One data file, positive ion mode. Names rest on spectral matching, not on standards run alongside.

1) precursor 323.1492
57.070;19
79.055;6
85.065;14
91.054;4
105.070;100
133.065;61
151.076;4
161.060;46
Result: Ion formula C17H23O6+; adduct and structure open. Observed at 864 s.
Assigned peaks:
  57.070 C4H9+
  79.055 C6H7+
  85.065 C5H9O+
  105.070 C8H9+
  133.065 C9H9O+ (C8H14O5 lost)
  151.076 C9H11O2+ (C8H12O4 lost)
  161.060 C10H9O2+ (C7H14O4 lost)

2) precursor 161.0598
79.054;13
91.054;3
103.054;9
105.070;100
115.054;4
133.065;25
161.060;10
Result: Ion formula C10H9O2+; adduct and structure open. May be an in-source fragment of scan 1. Observed at 865 s.
Assigned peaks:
  79.054 C6H7+ (C4H2O2 lost)
  103.054 C8H7+ (C2H2O2 lost)
  105.070 C8H9+ (C2O2 lost)
  133.065 C9H9O+ (CO lost)
  161.060 precursor

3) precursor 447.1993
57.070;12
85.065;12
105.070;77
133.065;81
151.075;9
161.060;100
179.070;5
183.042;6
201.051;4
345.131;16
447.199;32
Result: C22H32O8, [M+Na]+: Didrovaltrate or an isomer (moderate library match). CC(=O)OC1CC2C(COC(=O)CC(C)C)=COC(OC(=O)CC(C)C)C2C12CO2. Belongs to Lipids and lipid-like molecules / Prenol lipids. Observed at 865 s.
Assigned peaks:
  57.070 C4H9+
  85.065 C5H9O+
  105.070 C8H9+
  133.065 C9H9O+
  151.075 C9H11O2+
  161.060 C10H9O2+
  179.070 C10H11O3+
  447.199 precursor

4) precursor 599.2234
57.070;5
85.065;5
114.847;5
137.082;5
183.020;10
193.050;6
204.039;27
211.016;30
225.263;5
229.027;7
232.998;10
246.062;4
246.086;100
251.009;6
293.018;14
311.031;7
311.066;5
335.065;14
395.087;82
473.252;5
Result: No annotation. Observed at 865 s.

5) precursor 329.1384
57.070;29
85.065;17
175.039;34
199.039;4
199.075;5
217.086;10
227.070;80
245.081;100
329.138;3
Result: Ion formula C19H21O5+; adduct and structure open. Likely class: Coumarins and derivatives. Observed at 866 s.
Assigned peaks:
  57.070 C4H9+
  85.065 C5H9O+
  175.039 C10H7O3+ (C9H14O2 lost)
  199.075 C13H11O2+ (C6H10O3 lost)
  217.086 C13H13O3+ (C6H8O2 lost)
  227.070 C14H11O3+ (C5H10O2 lost)
  245.081 C14H13O4+ (C5H8O lost)
  329.138 precursor

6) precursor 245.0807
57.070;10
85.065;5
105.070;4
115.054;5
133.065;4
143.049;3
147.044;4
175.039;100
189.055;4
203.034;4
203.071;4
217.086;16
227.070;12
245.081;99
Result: Ion formula C14H13O4+; adduct and structure open. Likely class: Coumarins and derivatives. Possibly an in-source product of scan 5. Observed at 867 s.
Assigned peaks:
  105.070 C8H9+ (C6H4O4 lost)
  115.054 C9H7+ (C5H6O4 lost)
  147.044 C9H7O2+ (C5H6O2 lost)
  175.039 C10H7O3+ (C4H6O lost)
  189.055 C11H9O3+ (C3H4O lost)
  203.034 C11H7O4+ (C3H6 lost)
  217.086 C13H13O3+ (CO lost)
  227.070 C14H11O3+ (H2O lost)
  245.081 precursor

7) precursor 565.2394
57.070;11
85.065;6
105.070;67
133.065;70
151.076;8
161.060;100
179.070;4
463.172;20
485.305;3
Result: [M+K]+ of C27H42O10; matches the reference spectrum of CC(=O)OC1CC2C(COC(=O)CC(C)C)=COC(OC(=O)CC(C)C)C2C1(O)COC(=O)CC(C)C. Compound class: Organic acids and derivatives > Carboxylic acids and derivatives. Observed at 868 s.
Assigned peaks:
  57.070 C4H9+ (piece *CC(C)C)
  85.065 C5H9O+ (piece *C(=O)CC(C)C)
  105.070 C8H9+
  133.065 C9H9O+
  151.076 C9H11O2+
  161.060 C10H9O2+
  179.070 C10H11O3+
  463.172 C22H32KO8+ (C5H10O2 lost)

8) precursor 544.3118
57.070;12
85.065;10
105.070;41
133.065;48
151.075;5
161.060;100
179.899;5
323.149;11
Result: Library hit: CC(=O)OC1CC2C(COC(=O)CC(C)C)=COC(OC(=O)CC(C)C)C2C1(O)COC(=O)CC(C)C; C27H42O10; [M+NH4]+. Compound class: Carboxylic acids and derivatives. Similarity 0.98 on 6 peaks. Observed at 868 s.
Assigned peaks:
  57.070 C4H9+ (piece *CC(C)C)
  85.065 C5H9O+ (piece *C(=O)CC(C)C)
  105.070 C8H9+
  133.065 C9H9O+
  161.060 C10H9O2+
  323.149 C17H23O6+

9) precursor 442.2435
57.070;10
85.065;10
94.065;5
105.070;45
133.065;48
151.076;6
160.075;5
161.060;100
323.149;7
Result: Neutral formula C22H32O8 ([M+NH4]+); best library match Didrovaltrate, SMILES CC(=O)OC1CC2C(COC(=O)CC(C)C)=COC(OC(=O)CC(C)C)C2C12CO2. (Prenol lipids). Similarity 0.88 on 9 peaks. Observed at 869 s.
Assigned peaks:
  57.070 C4H9+ (piece *CC(C)C)
  85.065 C5H9O+ (piece *C(=O)CC(C)C)
  94.065 C6H8N+
  105.070 C8H9+
  133.065 C9H9O+
  151.076 C9H11O2+
  161.060 C10H9O2+

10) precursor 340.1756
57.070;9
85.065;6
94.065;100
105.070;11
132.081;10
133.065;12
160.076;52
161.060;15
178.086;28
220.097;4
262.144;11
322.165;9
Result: Ion formula C17H26NO6+; adduct and structure open. Observed at 869 s.
Assigned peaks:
  57.070 C4H9+
  85.065 C5H9O+
  94.065 C6H8N+
  105.070 C8H9+
  132.081 C9H10N+
  133.065 C9H9O+
  160.076 C10H10NO+ (C7H16O5 lost)
  161.060 C10H9O2+ (C7H17NO4 lost)
  178.086 C10H12NO2+ (C7H14O4 lost)
  262.144 C15H20NO3+ (C2H6O3 lost)
  322.165 C17H24NO5+ (H2O lost)

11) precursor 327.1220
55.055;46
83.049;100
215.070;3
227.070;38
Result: Ion formula C19H19O5+; adduct and structure open. Likely class: Coumarins and derivatives. Observed at 869 s.
Ranked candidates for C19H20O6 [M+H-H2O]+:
  Lasepitin, CC=C(C)C(=O)OC1c2c(ccc3ccc(=O)oc23)OC(C)(C)C1O: 0.10
  Isolaserpitin, CC=C(C)C(=O)OC1C(O)c2c(ccc3ccc(=O)oc23)OC1(C)C: 0.04
  CC(C)=CC(=O)OC1C(O)c2c(ccc3ccc(=O)oc23)OC1(C)C: 0.03
  something else: 0.83
Assigned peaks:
  55.055 C4H7+
  83.049 C5H7O+
  227.070 C14H11O3+ (C5H8O2 lost)

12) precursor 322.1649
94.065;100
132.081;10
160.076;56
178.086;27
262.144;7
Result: Ion formula C17H24NO5+; adduct and structure open. Observed at 870 s.
Assigned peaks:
  94.065 C6H8N+
  132.081 C9H10N+ (C8H14O5 lost)
  160.076 C10H10NO+ (C7H14O4 lost)
  178.086 C10H12NO2+ (C7H12O3 lost)
  262.144 C15H20NO3+ (C2H4O2 lost)

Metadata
Instrument: Q Exactive
Preparation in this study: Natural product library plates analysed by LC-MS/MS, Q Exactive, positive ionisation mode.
This injection: method: Q Exactive, positive mode; material: natural product library plate
Title: NIH NPAC ACONN Natural Products - Q-Exactive - Positive
MassIVE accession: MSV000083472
